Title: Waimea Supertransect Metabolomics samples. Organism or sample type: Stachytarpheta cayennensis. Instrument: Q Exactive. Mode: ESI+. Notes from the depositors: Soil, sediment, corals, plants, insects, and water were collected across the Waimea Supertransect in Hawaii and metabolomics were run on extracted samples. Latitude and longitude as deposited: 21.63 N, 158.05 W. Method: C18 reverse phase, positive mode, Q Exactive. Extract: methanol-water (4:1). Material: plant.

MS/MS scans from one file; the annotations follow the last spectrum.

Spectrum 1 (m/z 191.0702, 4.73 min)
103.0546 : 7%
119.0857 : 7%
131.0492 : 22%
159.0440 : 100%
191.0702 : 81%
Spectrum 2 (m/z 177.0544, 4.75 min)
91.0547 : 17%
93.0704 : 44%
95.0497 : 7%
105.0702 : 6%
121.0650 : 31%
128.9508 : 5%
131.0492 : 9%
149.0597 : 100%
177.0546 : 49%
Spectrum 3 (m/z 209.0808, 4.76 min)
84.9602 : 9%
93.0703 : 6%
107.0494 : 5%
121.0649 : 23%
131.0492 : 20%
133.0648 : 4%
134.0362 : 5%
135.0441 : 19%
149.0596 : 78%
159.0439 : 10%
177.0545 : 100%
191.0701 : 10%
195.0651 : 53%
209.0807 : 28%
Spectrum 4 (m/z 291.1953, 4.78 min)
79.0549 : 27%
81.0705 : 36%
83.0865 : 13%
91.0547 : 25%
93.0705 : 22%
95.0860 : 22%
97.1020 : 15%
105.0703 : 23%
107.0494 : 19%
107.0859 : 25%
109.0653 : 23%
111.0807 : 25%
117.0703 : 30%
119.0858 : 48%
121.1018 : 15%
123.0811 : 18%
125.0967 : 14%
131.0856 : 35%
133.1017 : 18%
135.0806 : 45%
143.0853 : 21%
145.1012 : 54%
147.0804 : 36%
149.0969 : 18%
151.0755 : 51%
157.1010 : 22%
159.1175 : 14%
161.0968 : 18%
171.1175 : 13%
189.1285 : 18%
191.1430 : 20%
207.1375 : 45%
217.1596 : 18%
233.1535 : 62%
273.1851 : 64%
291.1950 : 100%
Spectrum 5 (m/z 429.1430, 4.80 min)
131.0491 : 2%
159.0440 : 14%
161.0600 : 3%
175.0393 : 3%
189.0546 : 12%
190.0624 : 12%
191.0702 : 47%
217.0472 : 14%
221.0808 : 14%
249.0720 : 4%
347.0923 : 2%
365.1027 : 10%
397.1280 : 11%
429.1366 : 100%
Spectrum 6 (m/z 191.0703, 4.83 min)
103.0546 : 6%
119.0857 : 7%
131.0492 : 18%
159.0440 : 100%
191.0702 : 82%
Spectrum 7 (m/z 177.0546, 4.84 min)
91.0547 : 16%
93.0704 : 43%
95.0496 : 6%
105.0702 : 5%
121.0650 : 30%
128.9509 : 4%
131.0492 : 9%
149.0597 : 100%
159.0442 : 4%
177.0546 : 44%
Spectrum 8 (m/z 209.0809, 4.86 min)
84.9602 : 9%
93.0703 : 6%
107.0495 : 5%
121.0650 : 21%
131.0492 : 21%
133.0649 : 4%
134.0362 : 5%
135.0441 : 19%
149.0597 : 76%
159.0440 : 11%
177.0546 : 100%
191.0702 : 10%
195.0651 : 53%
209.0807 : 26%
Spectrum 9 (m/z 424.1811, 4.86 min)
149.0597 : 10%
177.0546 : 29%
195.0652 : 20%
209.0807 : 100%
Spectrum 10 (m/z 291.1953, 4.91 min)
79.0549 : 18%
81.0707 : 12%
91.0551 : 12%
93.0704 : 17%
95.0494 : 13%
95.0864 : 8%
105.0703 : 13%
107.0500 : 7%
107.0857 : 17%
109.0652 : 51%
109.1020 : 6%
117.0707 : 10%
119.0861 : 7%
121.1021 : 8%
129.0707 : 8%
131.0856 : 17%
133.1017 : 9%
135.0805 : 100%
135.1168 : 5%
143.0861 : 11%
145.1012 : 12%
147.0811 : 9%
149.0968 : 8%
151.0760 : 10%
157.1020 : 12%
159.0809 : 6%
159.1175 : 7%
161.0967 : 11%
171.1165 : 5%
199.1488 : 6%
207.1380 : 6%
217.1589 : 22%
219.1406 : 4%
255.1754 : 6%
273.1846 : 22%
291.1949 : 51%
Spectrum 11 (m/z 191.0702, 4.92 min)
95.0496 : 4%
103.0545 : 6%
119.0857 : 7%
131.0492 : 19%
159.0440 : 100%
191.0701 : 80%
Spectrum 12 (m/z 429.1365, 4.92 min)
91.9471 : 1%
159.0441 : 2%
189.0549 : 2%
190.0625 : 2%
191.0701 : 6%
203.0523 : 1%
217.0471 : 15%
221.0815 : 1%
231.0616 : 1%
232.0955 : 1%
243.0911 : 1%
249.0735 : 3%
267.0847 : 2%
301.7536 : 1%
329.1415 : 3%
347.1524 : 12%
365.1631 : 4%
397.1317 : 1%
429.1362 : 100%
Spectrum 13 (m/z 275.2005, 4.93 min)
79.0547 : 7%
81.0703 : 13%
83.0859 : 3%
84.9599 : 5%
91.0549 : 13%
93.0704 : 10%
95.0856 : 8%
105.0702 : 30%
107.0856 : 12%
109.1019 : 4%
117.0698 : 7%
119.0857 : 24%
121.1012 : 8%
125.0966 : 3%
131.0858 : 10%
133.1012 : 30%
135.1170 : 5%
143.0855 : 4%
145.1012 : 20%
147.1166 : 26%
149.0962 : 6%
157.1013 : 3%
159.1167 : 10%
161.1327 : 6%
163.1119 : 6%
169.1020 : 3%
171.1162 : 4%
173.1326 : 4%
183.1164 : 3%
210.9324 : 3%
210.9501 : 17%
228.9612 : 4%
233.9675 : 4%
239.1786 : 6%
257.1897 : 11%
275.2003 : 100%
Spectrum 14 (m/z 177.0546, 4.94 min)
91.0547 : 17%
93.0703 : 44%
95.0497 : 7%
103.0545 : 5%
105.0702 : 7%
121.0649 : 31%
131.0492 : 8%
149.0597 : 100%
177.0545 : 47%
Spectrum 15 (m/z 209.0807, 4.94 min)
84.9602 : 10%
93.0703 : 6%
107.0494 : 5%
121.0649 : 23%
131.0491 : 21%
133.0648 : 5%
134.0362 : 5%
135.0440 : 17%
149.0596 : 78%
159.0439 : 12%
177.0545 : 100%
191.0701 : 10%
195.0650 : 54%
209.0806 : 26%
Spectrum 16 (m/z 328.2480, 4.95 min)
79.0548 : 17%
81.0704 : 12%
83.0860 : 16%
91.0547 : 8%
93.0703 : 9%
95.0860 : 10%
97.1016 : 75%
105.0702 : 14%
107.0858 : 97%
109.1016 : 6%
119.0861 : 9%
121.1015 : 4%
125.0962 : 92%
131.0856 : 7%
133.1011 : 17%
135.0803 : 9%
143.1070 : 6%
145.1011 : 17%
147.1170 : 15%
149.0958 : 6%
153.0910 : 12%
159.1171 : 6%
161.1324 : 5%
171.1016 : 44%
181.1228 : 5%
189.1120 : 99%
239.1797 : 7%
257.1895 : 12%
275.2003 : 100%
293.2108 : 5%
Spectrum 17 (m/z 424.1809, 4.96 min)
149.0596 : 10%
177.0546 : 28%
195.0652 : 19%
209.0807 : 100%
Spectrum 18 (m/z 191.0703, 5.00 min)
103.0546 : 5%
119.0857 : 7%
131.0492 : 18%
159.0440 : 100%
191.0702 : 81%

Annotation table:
1 (191.0702): The ion is C11H11O3+.
Peaks:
- 103.0546 = C8H7+ (loss of C3H4O3)
- 119.0857 = C9H11+ (loss of C2O3)
- 131.0492 = C9H7O+ (loss of C2H4O2)
- 159.0440 = C10H7O2+ (loss of CH4O)
- 191.0702 = C11H11O3+ (precursor)
2 (177.0544): The ion is C10H9O3+. Class: Benzofurans.
Peaks:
- 91.0547 = C7H7+ (loss of C3H2O3)
- 93.0704 = C7H9+ (loss of C3O3)
- 95.0497 = C6H7O+ (loss of C4H2O2)
- 105.0702 = C8H9+ (loss of C2O3)
- 121.0650 = C8H9O+ (loss of C2O2)
- 131.0492 = C9H7O+ (loss of CH2O2)
- 149.0597 = C9H9O2+ (loss of CO)
- 177.0546 = C10H9O3+ (precursor)
3 (209.0808): The ion is C11H13O4+.
Peaks:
- 93.0703 = C7H9+
- 107.0494 = C7H7O+
- 121.0649 = C8H9O+ (loss of C3H4O3)
- 131.0492 = C9H7O+ (loss of C2H6O3)
- 133.0648 = C9H9O+ (loss of C2H4O3)
- 135.0441 = C8H7O2+ (loss of C3H6O2)
- 149.0596 = C9H9O2+ (loss of C2H4O2)
- 159.0439 = C10H7O2+ (loss of CH6O2)
- 177.0545 = C10H9O3+ (loss of CH4O)
- 191.0701 = C11H11O3+ (loss of H2O)
- 195.0651 = C10H11O4+ (loss of CH2)
- 209.0807 = C11H13O4+ (precursor)
4 (291.1953): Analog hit: Dihydroartemisinin | CC1CCC2C(C)C(O)OC3OC4(C)CCC1C32OO4 | [M+H-2H2O]+ | delta +42.0470 | +C3H6. That gives C18H27O3+. Treat the relationship as a lead only.
Peaks:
- 79.0549 = C6H7+
- 81.0705 = C6H9+
- 91.0547 = C7H7+
- 93.0705 = C7H9+
- 95.0860 = C7H11+
- 97.1020 = C7H13+
- 105.0703 = C8H9+
- 107.0859 = C8H11+
- 109.0653 = C7H9O+
- 117.0703 = C9H9+
- 119.0858 = C9H11+
- 121.1018 = C9H13+
- 123.0811 = C8H11O+
- 125.0967 = C8H13O+
- 131.0856 = C10H11+
- 133.1017 = C10H13+
- 135.0806 = C9H11O+
- 143.0853 = C11H11+
- 145.1012 = C11H13+
- 147.0804 = C10H11O+
- 149.0969 = C10H13O+
- 151.0755 = C9H11O2+
- 157.1010 = C12H13+
- 159.1175 = C12H15+
- 161.0968 = C11H13O+
- 171.1175 = C13H15+
- 189.1285 = C13H17O+
- 191.1430 = C13H19O+
- 217.1596 = C15H21O+ (loss of C3H6O2)
- 233.1535 = C15H21O2+ (loss of C3H6O)
- 273.1851 = C18H25O2+ (loss of H2O)
- 291.1950 = C18H27O3+ (precursor)
5 (429.1430): Unknown.
6 (191.0703): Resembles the [M+H-H2O]+ spectrum of Sinapyl alcohol (COc1cc(C=CCO)cc(OC)c1O, m/z 193.0859); the precursor differs by -H2. That gives C11H11O3+. The scaffold is a hypothesis. May be an in-source fragment of 5.
Peaks:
- 103.0546 = C8H7+ (loss of C3H4O3)
- 119.0857 = C9H11+ (loss of C2O3)
- 131.0492 = C9H7O+ (loss of C2H4O2)
- 159.0440 = C10H7O2+ (loss of CH4O)
- 191.0702 = C11H11O3+ (precursor)
7 (177.0546): The ion is C10H9O3+. Class: Benzofurans.
Peaks:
- 91.0547 = C7H7+ (loss of C3H2O3)
- 93.0704 = C7H9+ (loss of C3O3)
- 95.0496 = C6H7O+ (loss of C4H2O2)
- 105.0702 = C8H9+ (loss of C2O3)
- 121.0650 = C8H9O+ (loss of C2O2)
- 131.0492 = C9H7O+ (loss of CH2O2)
- 149.0597 = C9H9O2+ (loss of CO)
- 159.0442 = C10H7O2+ (loss of H2O)
- 177.0546 = C10H9O3+ (precursor)
8 (209.0809): The ion is C11H13O4+. Possibly formed in the source. Confidence 1.00.
Peaks:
- 93.0703 = C7H9+
- 107.0495 = C7H7O+
- 121.0650 = C8H9O+ (loss of C3H4O3)
- 131.0492 = C9H7O+ (loss of C2H6O3)
- 133.0649 = C9H9O+ (loss of C2H4O3)
- 135.0441 = C8H7O2+ (loss of C3H6O2)
- 149.0597 = C9H9O2+ (loss of C2H4O2)
- 159.0440 = C10H7O2+ (loss of CH6O2)
- 177.0546 = C10H9O3+ (loss of CH4O)
- 191.0702 = C11H11O3+ (loss of H2O)
- 195.0651 = C10H11O4+ (loss of CH2)
- 209.0807 = C11H13O4+ (precursor)
9 (424.1811): Likely formula C17H26O11 ([M+NH4]+, ion C17H30NO11+). Confidence 0.99.
Possible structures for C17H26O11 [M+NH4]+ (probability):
- Ipolamiide, COC(=O)C1=COC(OC2OC(CO)C(O)C(O)C2O)C2C(C)(O)CCC12O: 0.29
- 5,9-epi-penstemoside, COC(=O)C1=COC(OC2OC(CO)C(O)C(O)C2O)C2C(C)CC(O)C12O: 0.06
- Shanzhiside methyl ester, COC(=O)C1=COC(OC2OC(CO)C(O)C(O)C2O)C2C1C(O)CC2(C)O: 0.06
- other: 0.59
Peaks:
- 149.0597 = C9H9O2+
- 177.0546 = C10H9O3+
- 195.0652 = C10H11O4+
- 209.0807 = C11H13O4+
10 (291.1953): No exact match. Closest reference: nandrolone, CC12CCC3C4=C(CCC3C1CCC2O)CC(=O)CC4 ([M+H]+ 275.2006), shifted by +15.9949 (+O). Likely C18H26O3, observed as [M+H]+. The formula is firmer than the structure.
Peaks:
- 79.0549 = C6H7+
- 81.0707 = C6H9+
- 91.0551 = C7H7+
- 93.0704 = C7H9+
- 95.0494 = C6H7O+
- 95.0864 = C7H11+
- 105.0703 = C8H9+
- 107.0500 = C7H7O+
- 107.0857 = C8H11+
- 109.0652 = C7H9O+
- 109.1020 = C8H13+
- 117.0707 = C9H9+
- 119.0861 = C9H11+
- 121.1021 = C9H13+
- 129.0707 = C10H9+
- 131.0856 = C10H11+
- 133.1017 = C10H13+
- 135.0805 = C9H11O+
- 135.1168 = C10H15+
- 143.0861 = C11H11+
- 145.1012 = C11H13+
- 147.0811 = C10H11O+
- 149.0968 = C10H13O+
- 151.0760 = C9H11O2+
- 157.1020 = C12H13+
- 159.0809 = C11H11O+
- 159.1175 = C12H15+
- 161.0967 = C11H13O+
- 171.1165 = C13H15+
- 199.1488 = C15H19+ (loss of C3H8O3)
- 255.1754 = C18H23O+ (loss of 2 H2O)
- 273.1846 = C18H25O2+ (loss of H2O)
- 291.1949 = C18H27O3+ (precursor)
11 (191.0702): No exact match. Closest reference: Sinapyl alcohol, COc1cc(C=CCO)cc(OC)c1O ([M+H-H2O]+ 193.0859), shifted by -2.0157 (-H2). Ion formula C11H11O3+. The scaffold is a hypothesis.
Peaks:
- 95.0496 = C6H7O+ (loss of C5H4O2)
- 103.0545 = C8H7+ (loss of C3H4O3)
- 119.0857 = C9H11+ (loss of C2O3)
- 131.0492 = C9H7O+ (loss of C2H4O2)
- 159.0440 = C10H7O2+ (loss of CH4O)
- 191.0701 = C11H11O3+ (precursor)
12 (429.1365): Likely formula C17H26O11 ([M+Na]+, ion C17H26NaO11+). Class: Prenol lipids. This ion alone may not settle the call.
Peaks:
- 159.0441 = C10H7O2+
- 189.0549 = C11H9O3+
- 190.0625 = C11H10O3+•
- 191.0701 = C11H11O3+
- 203.0523 = C6H12NaO6+
- 217.0471 = C10H10NaO4+
- 221.0815 = C12H13O4+
- 249.0735 = C11H14NaO5+
- 267.0847 = C11H16NaO6+
- 429.1362 = C17H26NaO11+ (precursor)
13 (275.2005): The ion is C18H27O2+. Confidence 1.00.
Peaks:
- 79.0547 = C6H7+
- 81.0703 = C6H9+
- 83.0859 = C6H11+
- 91.0549 = C7H7+
- 93.0704 = C7H9+
- 95.0856 = C7H11+
- 105.0702 = C8H9+
- 107.0856 = C8H11+
- 109.1019 = C8H13+
- 117.0698 = C9H9+
- 119.0857 = C9H11+
- 121.1012 = C9H13+
- 125.0966 = C8H13O+
- 131.0858 = C10H11+
- 133.1012 = C10H13+
- 135.1170 = C10H15+
- 143.0855 = C11H11+
- 145.1012 = C11H13+
- 147.1166 = C11H15+
- 149.0962 = C10H13O+
- 157.1013 = C12H13+
- 159.1167 = C12H15+
- 161.1327 = C12H17+
- 163.1119 = C11H15O+
- 171.1162 = C13H15+
- 173.1326 = C13H17+
- 257.1897 = C18H25O+ (loss of H2O)
- 275.2003 = C18H27O2+ (precursor)
14 (177.0546): The ion is C10H9O3+. Class: Benzofurans. Confidence 1.00.
Peaks:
- 91.0547 = C7H7+ (loss of C3H2O3)
- 93.0703 = C7H9+ (loss of C3O3)
- 95.0497 = C6H7O+ (loss of C4H2O2)
- 103.0545 = C8H7+ (loss of C2H2O3)
- 105.0702 = C8H9+ (loss of C2O3)
- 121.0649 = C8H9O+ (loss of C2O2)
- 131.0492 = C9H7O+ (loss of CH2O2)
- 149.0597 = C9H9O2+ (loss of CO)
- 177.0545 = C10H9O3+ (precursor)
15 (209.0807): The ion is C11H13O4+. Confidence 1.00.
Peaks:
- 93.0703 = C7H9+
- 107.0494 = C7H7O+
- 121.0649 = C8H9O+ (loss of C3H4O3)
- 131.0491 = C9H7O+ (loss of C2H6O3)
- 133.0648 = C9H9O+ (loss of C2H4O3)
- 135.0440 = C8H7O2+ (loss of C3H6O2)
- 149.0596 = C9H9O2+ (loss of C2H4O2)
- 159.0439 = C10H7O2+ (loss of CH6O2)
- 177.0545 = C10H9O3+ (loss of CH4O)
- 191.0701 = C11H11O3+ (loss of H2O)
- 195.0650 = C10H11O4+ (loss of CH2)
- 209.0806 = C11H13O4+ (precursor)
16 (328.2480): The ion is C18H34NO4+.
Peaks:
- 79.0548 = C6H7+
- 81.0704 = C6H9+
- 83.0860 = C6H11+
- 91.0547 = C7H7+
- 93.0703 = C7H9+
- 95.0860 = C7H11+
- 97.1016 = C7H13+
- 105.0702 = C8H9+
- 107.0858 = C8H11+
- 109.1016 = C8H13+
- 119.0861 = C9H11+
- 121.1015 = C9H13+
- 125.0962 = C8H13O+
- 131.0856 = C10H11+
- 133.1011 = C10H13+
- 135.0803 = C9H11O+
- 143.1070 = C8H15O2+
- 145.1011 = C11H13+
- 147.1170 = C11H15+
- 149.0958 = C10H13O+
- 153.0910 = C9H13O2+
- 159.1171 = C12H15+
- 161.1324 = C12H17+
- 171.1016 = C9H15O3+
- 181.1228 = C11H17O2+
- 189.1120 = C9H17O4+
- 239.1797 = C18H23+ (loss of H11NO4)
- 257.1895 = C18H25O+ (loss of H9NO3)
- 275.2003 = C18H27O2+ (loss of 2 H2O + NH3)
- 293.2108 = C18H29O3+ (loss of H2O + NH3)
17 (424.1809): Likely formula C17H26O11 ([M+NH4]+, ion C17H30NO11+). Class: Prenol lipids.
Possible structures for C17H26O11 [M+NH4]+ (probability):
- Ipolamiide, COC(=O)C1=COC(OC2OC(CO)C(O)C(O)C2O)C2C(C)(O)CCC12O: 0.29
- 5,9-epi-penstemoside, COC(=O)C1=COC(OC2OC(CO)C(O)C(O)C2O)C2C(C)CC(O)C12O: 0.06
- Shanzhiside methyl ester, COC(=O)C1=COC(OC2OC(CO)C(O)C(O)C2O)C2C1C(O)CC2(C)O: 0.06
- other: 0.59
Peaks:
- 149.0596 = C9H9O2+
- 177.0546 = C10H9O3+
- 195.0652 = C10H11O4+
- 209.0807 = C11H13O4+
18 (191.0703): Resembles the [M+H-H2O]+ spectrum of Sinapyl alcohol (COc1cc(C=CCO)cc(OC)c1O, m/z 193.0859); the precursor differs by -H2. Ion formula C11H11O3+. The link is tentative.
Peaks:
- 103.0546 = C8H7+ (loss of C3H4O3)
- 119.0857 = C9H11+ (loss of C2O3)
- 131.0492 = C9H7O+ (loss of C2H4O2)
- 159.0440 = C10H7O2+ (loss of CH4O)
- 191.0702 = C11H11O3+ (precursor)
